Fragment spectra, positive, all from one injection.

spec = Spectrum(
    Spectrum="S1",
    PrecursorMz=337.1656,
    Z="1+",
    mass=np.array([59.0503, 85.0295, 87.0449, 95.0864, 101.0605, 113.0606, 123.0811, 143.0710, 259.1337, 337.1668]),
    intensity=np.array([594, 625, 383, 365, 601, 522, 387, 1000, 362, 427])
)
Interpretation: C18H25O6+; most likely C18H24O6 as [M+H]+. No structure assigned. It comes off at 8.8 min.
Fragment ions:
- 59.0503 C3H7O+
- 85.0295 C4H5O2+
- 87.0449 C4H7O2+
- 95.0864 C7H11+
- 101.0605 C5H9O2+
- 113.0606 C6H9O2+
- 143.0710 C7H11O3+ (loss of C11H14O3)
- 259.1337 C16H19O3+ (loss of C2H6O3)
- 337.1668 C18H25O6+ (precursor)

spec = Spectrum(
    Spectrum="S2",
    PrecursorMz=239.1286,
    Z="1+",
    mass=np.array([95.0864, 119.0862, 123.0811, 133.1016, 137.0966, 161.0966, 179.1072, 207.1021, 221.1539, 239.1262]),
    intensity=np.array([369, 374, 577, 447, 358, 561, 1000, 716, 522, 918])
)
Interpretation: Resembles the [M+H]+ spectrum of Methyl jasmonate (CCC=CCC1C(=O)CCC1CC(=O)OC, m/z 225.1485); the precursor differs by +O -H2. Ion C13H19O4+, neutral C13H18O4. The scaffold is a hypothesis. It comes off at 8.8 min.
Fragment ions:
- 95.0864 C7H11+ (loss of C6H8O4)
- 119.0862 C9H11+ (loss of C4H8O4)
- 137.0966 C9H13O+ (loss of C4H6O3)
- 161.0966 C11H13O+ (loss of C2H6O3)
- 179.1072 C11H15O2+ (loss of C2H4O2)
- 207.1021 C12H15O3+ (loss of CH4O)
- 239.1262 C13H19O4+ (precursor)

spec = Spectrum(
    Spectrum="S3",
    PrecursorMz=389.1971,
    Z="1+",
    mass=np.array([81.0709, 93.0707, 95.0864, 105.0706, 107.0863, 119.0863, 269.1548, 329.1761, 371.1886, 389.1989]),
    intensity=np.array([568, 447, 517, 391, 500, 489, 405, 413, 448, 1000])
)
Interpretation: Ion formula C22H29O6+; adduct and structure open. It comes off at 8.8 min.
Fragment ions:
- 81.0709 C6H9+
- 93.0707 C7H9+
- 95.0864 C7H11+
- 105.0706 C8H9+
- 107.0863 C8H11+
- 119.0863 C9H11+
- 269.1548 C18H21O2+ (loss of C4H8O4)
- 329.1761 C20H25O4+ (loss of C2H4O2)
- 371.1886 C22H27O5+ (loss of H2O)
- 389.1989 C22H29O6+ (precursor)

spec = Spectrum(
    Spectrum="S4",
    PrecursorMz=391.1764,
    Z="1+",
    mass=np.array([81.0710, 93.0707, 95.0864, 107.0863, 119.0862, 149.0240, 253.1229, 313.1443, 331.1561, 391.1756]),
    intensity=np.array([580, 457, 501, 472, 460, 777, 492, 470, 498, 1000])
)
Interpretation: C21H27O7+; most likely C21H26O7 as [M+H]+. No structure assigned. It comes off at 8.8 min.
Structure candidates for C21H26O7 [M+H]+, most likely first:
- Salvinorin B, COC(=O)C1CC(O)C(=O)C2C1(C)CCC1C(=O)OC(c3ccoc3)CC12C, p=0.39
- C=C1CC23CC1(O)CCC2C12C=COC(O1)C(C)(C(=O)OC)C2C3C(=O)OC, p=0.08
- C=C1CC23CC1(O)CCC2C12CCCC(C(=O)OC)(C(=O)O1)C2C3C(=O)OC, p=0.08
- COC1C(=O)C=C(C)C2CC3OC(=O)CC4C(C)C(=O)C5(O)OCC34C5C21C, p=0.03
- something else, p=0.42
Fragment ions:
- 81.0710 C6H9+
- 93.0707 C7H9+
- 95.0864 C7H11+
- 107.0863 C8H11+
- 119.0862 C9H11+
- 149.0240 C8H5O3+
- 253.1229 C17H17O2+ (loss of C4H10O5)
- 313.1443 C19H21O4+ (loss of C2H6O3)
- 331.1561 C19H23O5+ (loss of C2H4O2)
- 391.1756 C21H27O7+ (precursor)

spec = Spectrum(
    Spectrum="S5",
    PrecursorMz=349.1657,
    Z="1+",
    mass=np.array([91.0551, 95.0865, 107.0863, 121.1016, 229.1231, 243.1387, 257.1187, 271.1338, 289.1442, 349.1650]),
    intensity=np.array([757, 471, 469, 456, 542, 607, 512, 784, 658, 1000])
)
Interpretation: Ion formula C19H25O6+; adduct and structure open. It comes off at 8.8 min.
Fragment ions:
- 91.0551 C7H7+
- 95.0865 C7H11+
- 107.0863 C8H11+
- 229.1231 C15H17O2+ (loss of C4H8O4)
- 243.1387 C16H19O2+ (loss of C3H6O4)
- 257.1187 C16H17O3+ (loss of C3H8O3)
- 271.1338 C17H19O3+ (loss of C2H6O3)
- 289.1442 C17H21O4+ (loss of C2H4O2)
- 349.1650 C19H25O6+ (precursor)

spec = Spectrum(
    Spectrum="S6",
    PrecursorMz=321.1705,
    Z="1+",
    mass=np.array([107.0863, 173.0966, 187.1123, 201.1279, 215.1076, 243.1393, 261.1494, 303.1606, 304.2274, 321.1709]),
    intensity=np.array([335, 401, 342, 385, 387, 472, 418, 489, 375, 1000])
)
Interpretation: C18H25O5+; most likely C18H24O5 as [M+H]+. No structure assigned. It comes off at 8.8 min.
Fragment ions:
- 107.0863 C8H11+
- 173.0966 C12H13O+ (loss of C6H12O4)
- 187.1123 C13H15O+ (loss of C5H10O4)
- 201.1279 C14H17O+ (loss of C4H8O4)
- 215.1076 C14H15O2+ (loss of C4H10O3)
- 243.1393 C16H19O2+ (loss of C2H6O3)
- 261.1494 C16H21O3+ (loss of C2H4O2)
- 303.1606 C18H23O4+ (loss of H2O)
- 321.1709 C18H25O5+ (precursor)

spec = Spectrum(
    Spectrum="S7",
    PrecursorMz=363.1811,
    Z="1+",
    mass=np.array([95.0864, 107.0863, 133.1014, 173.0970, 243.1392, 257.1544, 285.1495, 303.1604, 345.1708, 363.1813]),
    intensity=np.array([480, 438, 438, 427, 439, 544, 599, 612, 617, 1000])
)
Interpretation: C20H27O6+; most likely C20H26O6 as [M+H]+. No structure assigned. It comes off at 8.9 min.
Fragment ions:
- 95.0864 C7H11+
- 107.0863 C8H11+
- 173.0970 C12H13O+ (loss of C8H14O5)
- 243.1392 C16H19O2+ (loss of C4H8O4)
- 257.1544 C17H21O2+ (loss of C3H6O4)
- 285.1495 C18H21O3+ (loss of C2H6O3)
- 303.1604 C18H23O4+ (loss of C2H4O2)
- 345.1708 C20H25O5+ (loss of H2O)
- 363.1813 C20H27O6+ (precursor)

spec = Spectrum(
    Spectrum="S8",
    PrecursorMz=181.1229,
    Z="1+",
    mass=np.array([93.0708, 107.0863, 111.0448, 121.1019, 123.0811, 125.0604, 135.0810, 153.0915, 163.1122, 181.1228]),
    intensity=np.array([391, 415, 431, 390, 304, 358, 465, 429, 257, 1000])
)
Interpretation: C11H17O2+; most likely C11H16O2 as [M+H]+. No structure assigned. It comes off at 8.9 min.
Fragment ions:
- 93.0708 C7H9+ (loss of C4H8O2)
- 107.0863 C8H11+ (loss of C3H6O2)
- 111.0448 C6H7O2+ (loss of C5H10)
- 125.0604 C7H9O2+ (loss of C4H8)
- 135.0810 C9H11O+ (loss of C2H6O)
- 153.0915 C9H13O2+ (loss of C2H4)
- 163.1122 C11H15O+ (loss of H2O)
- 181.1228 C11H17O2+ (precursor)

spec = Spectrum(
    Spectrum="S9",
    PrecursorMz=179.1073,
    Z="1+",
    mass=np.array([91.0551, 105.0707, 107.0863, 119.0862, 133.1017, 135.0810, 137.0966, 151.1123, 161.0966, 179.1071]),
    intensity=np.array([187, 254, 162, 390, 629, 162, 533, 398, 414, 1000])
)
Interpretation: Ion formula C11H15O2+; adduct and structure open. It comes off at 8.9 min.
Fragment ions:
- 91.0551 C7H7+ (loss of C4H8O2)
- 105.0707 C8H9+ (loss of C3H6O2)
- 107.0863 C8H11+ (loss of C3H4O2)
- 119.0862 C9H11+ (loss of C2H4O2)
- 135.0810 C9H11O+ (loss of C2H4O)
- 137.0966 C9H13O+ (loss of C2H2O)
- 151.1123 C10H15O+ (loss of CO)
- 161.0966 C11H13O+ (loss of H2O)
- 179.1071 C11H15O2+ (precursor)

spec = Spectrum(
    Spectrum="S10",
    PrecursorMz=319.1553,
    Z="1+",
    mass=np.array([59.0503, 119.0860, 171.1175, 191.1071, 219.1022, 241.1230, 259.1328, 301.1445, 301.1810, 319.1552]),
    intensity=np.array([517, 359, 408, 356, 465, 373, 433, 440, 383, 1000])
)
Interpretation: Ion formula C18H23O5+; adduct and structure open. It comes off at 8.9 min.
Structure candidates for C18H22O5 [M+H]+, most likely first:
- COC1C=C2C=C3OC(=O)C(C)=C3CC2(C)C(C)C1OC(C)=O, p=0.06
- COC(=O)C1(C)CCCC2(C)c3cc(=O)oc(=O)cc3CCC12, p=0.04
- something else, p=0.90
Fragment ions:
- 59.0503 C3H7O+
- 119.0860 C9H11+
- 171.1175 C13H15+ (loss of C5H8O5)
- 191.1071 C12H15O2+ (loss of C6H8O3)
- 219.1022 C13H15O3+ (loss of C5H8O2)
- 241.1230 C16H17O2+ (loss of C2H6O3)
- 259.1328 C16H19O3+ (loss of C2H4O2)
- 301.1445 C18H21O4+ (loss of H2O)
- 319.1552 C18H23O5+ (precursor)

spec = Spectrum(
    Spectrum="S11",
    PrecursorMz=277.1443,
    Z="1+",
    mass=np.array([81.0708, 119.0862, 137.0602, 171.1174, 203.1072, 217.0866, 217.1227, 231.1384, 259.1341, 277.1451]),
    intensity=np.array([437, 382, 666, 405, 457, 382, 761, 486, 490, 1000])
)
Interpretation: Ion formula C16H21O4+; adduct and structure open. It comes off at 8.9 min.
Fragment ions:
- 81.0708 C6H9+ (loss of C10H12O4)
- 119.0862 C9H11+ (loss of C7H10O4)
- 137.0602 C8H9O2+ (loss of C8H12O2)
- 171.1174 C13H15+ (loss of C3H6O4)
- 203.1072 C13H15O2+ (loss of C3H6O2)
- 217.0866 C13H13O3+ (loss of C3H8O)
- 217.1227 C14H17O2+ (loss of C2H4O2)
- 231.1384 C15H19O2+ (loss of CH2O2)
- 259.1341 C16H19O3+ (loss of H2O)
- 277.1451 C16H21O4+ (precursor)

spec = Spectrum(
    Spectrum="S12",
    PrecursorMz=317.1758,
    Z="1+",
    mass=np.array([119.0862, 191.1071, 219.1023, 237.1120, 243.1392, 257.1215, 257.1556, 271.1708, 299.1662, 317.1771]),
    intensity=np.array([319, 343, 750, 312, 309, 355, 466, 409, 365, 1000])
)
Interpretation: Ion formula C19H25O4+; adduct and structure open. It comes off at 8.9 min.
Fragment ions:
- 119.0862 C9H11+ (loss of C10H14O4)
- 191.1071 C12H15O2+ (loss of C7H10O2)
- 219.1023 C13H15O3+ (loss of C6H10O)
- 237.1120 C13H17O4+ (loss of C6H8)
- 243.1392 C16H19O2+ (loss of C3H6O2)
- 257.1556 C17H21O2+ (loss of C2H4O2)
- 271.1708 C18H23O2+ (loss of CH2O2)
- 299.1662 C19H23O3+ (loss of H2O)
- 317.1771 C19H25O4+ (precursor)

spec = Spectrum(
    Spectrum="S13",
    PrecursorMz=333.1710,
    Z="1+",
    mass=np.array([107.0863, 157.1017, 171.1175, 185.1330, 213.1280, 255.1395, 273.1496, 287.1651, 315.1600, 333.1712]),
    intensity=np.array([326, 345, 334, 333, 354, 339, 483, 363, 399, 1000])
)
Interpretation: Ion formula C19H25O5+; adduct and structure open. It comes off at 8.9 min.
Fragment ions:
- 107.0863 C8H11+
- 157.1017 C12H13+ (loss of C7H12O5)
- 171.1175 C13H15+ (loss of C6H10O5)
- 185.1330 C14H17+ (loss of C5H8O5)
- 213.1280 C15H17O+ (loss of C4H8O4)
- 255.1395 C17H19O2+ (loss of C2H6O3)
- 273.1496 C17H21O3+ (loss of C2H4O2)
- 287.1651 C18H23O3+ (loss of CH2O2)
- 315.1600 C19H23O4+ (loss of H2O)
- 333.1712 C19H25O5+ (precursor)

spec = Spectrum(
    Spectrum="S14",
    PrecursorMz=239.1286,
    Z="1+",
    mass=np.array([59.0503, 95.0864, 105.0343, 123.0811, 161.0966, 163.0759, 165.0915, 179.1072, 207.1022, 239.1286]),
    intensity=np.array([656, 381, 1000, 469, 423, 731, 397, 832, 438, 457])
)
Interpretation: C13H19O4+; most likely C13H18O4 as [M+H]+. No structure assigned. It comes off at 9.0 min.
Fragment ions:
- 59.0503 C3H7O+ (loss of C10H12O3)
- 95.0864 C7H11+ (loss of C6H8O4)
- 105.0343 C7H5O+ (loss of C6H14O3)
- 161.0966 C11H13O+ (loss of C2H6O3)
- 163.0759 C10H11O2+ (loss of C3H8O2)
- 165.0915 C10H13O2+ (loss of C3H6O2)
- 179.1072 C11H15O2+ (loss of C2H4O2)
- 207.1022 C12H15O3+ (loss of CH4O)
- 239.1286 C13H19O4+ (precursor)

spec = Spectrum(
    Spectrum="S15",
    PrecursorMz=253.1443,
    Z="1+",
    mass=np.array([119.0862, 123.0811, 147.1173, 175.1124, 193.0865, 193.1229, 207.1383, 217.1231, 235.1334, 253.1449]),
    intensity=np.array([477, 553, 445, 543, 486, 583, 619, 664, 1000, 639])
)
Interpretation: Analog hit: artemisinin | CC1CCC2C(C)C(=O)OC3OC4(C)CCC1C32OO4 | [M+H-H2O]+ | delta -12.0000 | -C. Ion formula C14H21O4+. The formula is firmer than the structure. It comes off at 9.0 min.
Fragment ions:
- 119.0862 C9H11+ (loss of C5H10O4)
- 147.1173 C11H15+ (loss of C3H6O4)
- 175.1124 C12H15O+ (loss of C2H6O3)
- 193.1229 C12H17O2+ (loss of C2H4O2)
- 207.1383 C13H19O2+ (loss of CH2O2)
- 217.1231 C14H17O2+ (loss of 2 H2O)
- 235.1334 C14H19O3+ (loss of H2O)
- 253.1449 C14H21O4+ (precursor)

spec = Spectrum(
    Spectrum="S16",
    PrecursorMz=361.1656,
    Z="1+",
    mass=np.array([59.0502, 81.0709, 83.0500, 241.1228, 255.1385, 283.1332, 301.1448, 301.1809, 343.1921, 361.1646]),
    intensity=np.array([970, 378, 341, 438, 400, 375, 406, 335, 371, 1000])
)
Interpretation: Ion formula C20H25O6+; adduct and structure open. It comes off at 9.0 min.
Fragment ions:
- 59.0502 C3H7O+
- 81.0709 C6H9+
- 83.0500 C5H7O+
- 241.1228 C16H17O2+ (loss of C4H8O4)
- 255.1385 C17H19O2+ (loss of C3H6O4)
- 283.1332 C18H19O3+ (loss of C2H6O3)
- 301.1448 C18H21O4+ (loss of C2H4O2)
- 361.1646 C20H25O6+ (precursor)

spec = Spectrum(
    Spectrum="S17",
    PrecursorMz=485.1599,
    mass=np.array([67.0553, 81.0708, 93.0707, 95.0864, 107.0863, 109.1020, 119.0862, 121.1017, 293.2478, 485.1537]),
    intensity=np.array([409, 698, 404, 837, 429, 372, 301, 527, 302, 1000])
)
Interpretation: Not annotated. It comes off at 9.0 min.

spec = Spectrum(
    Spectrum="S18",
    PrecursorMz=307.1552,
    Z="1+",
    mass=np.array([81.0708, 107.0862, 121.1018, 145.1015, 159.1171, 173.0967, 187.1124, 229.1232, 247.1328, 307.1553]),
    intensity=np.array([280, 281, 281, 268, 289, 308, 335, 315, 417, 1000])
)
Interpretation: Ion formula C17H23O5+; adduct and structure open. It comes off at 9.0 min.
Fragment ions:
- 81.0708 C6H9+
- 107.0862 C8H11+
- 145.1015 C11H13+ (loss of C6H10O5)
- 159.1171 C12H15+ (loss of C5H8O5)
- 173.0967 C12H13O+ (loss of C5H10O4)
- 187.1124 C13H15O+ (loss of C4H8O4)
- 229.1232 C15H17O2+ (loss of C2H6O3)
- 247.1328 C15H19O3+ (loss of C2H4O2)
- 307.1553 C17H23O5+ (precursor)

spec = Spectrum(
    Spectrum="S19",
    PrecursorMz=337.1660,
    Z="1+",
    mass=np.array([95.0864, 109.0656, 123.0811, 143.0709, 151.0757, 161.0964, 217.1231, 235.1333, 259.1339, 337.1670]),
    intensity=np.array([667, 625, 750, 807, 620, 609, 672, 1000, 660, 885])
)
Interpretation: Ion formula C18H25O6+; adduct and structure open. It comes off at 9.0 min.
Fragment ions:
- 95.0864 C7H11+
- 109.0656 C7H9O+
- 143.0709 C7H11O3+ (loss of C11H14O3)
- 151.0757 C9H11O2+ (loss of C9H14O4)
- 161.0964 C11H13O+ (loss of C7H12O5)
- 217.1231 C14H17O2+ (loss of C4H8O4)
- 235.1333 C14H19O3+ (loss of C4H6O3)
- 259.1339 C16H19O3+ (loss of C2H6O3)
- 337.1670 C18H25O6+ (precursor)

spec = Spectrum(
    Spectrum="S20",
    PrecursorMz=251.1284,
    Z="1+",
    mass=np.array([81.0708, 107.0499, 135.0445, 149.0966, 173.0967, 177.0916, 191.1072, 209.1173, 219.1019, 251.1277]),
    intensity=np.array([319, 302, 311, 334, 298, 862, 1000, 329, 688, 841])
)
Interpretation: Ion formula C12H20NaO4+; adduct and structure open. It comes off at 9.0 min.
Fragment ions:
- 81.0708 C6H9+ (loss of C6H11NaO4)
- 107.0499 C7H7O+ (loss of C5H13NaO3)
- 135.0445 C8H7O2+ (loss of C4H13NaO2)
- 149.0966 C10H13O+ (loss of C2H7NaO3)
- 173.0967 C12H13O+ (loss of H7NaO3)
- 177.0916 C11H13O2+ (loss of CH7NaO2)
- 191.1072 C12H15O2+ (loss of H5NaO2)
- 209.1173 C12H17O3+ (loss of H3NaO)
- 251.1277 C12H20NaO4+ (precursor)

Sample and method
Listed for the study as a whole: Synechococcus, environmental samples
Instrument: Q Exactive
This injection: method: Pos mode, MS2
Data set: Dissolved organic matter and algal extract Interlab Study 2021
Keywords: Marine water, Phytoplankton
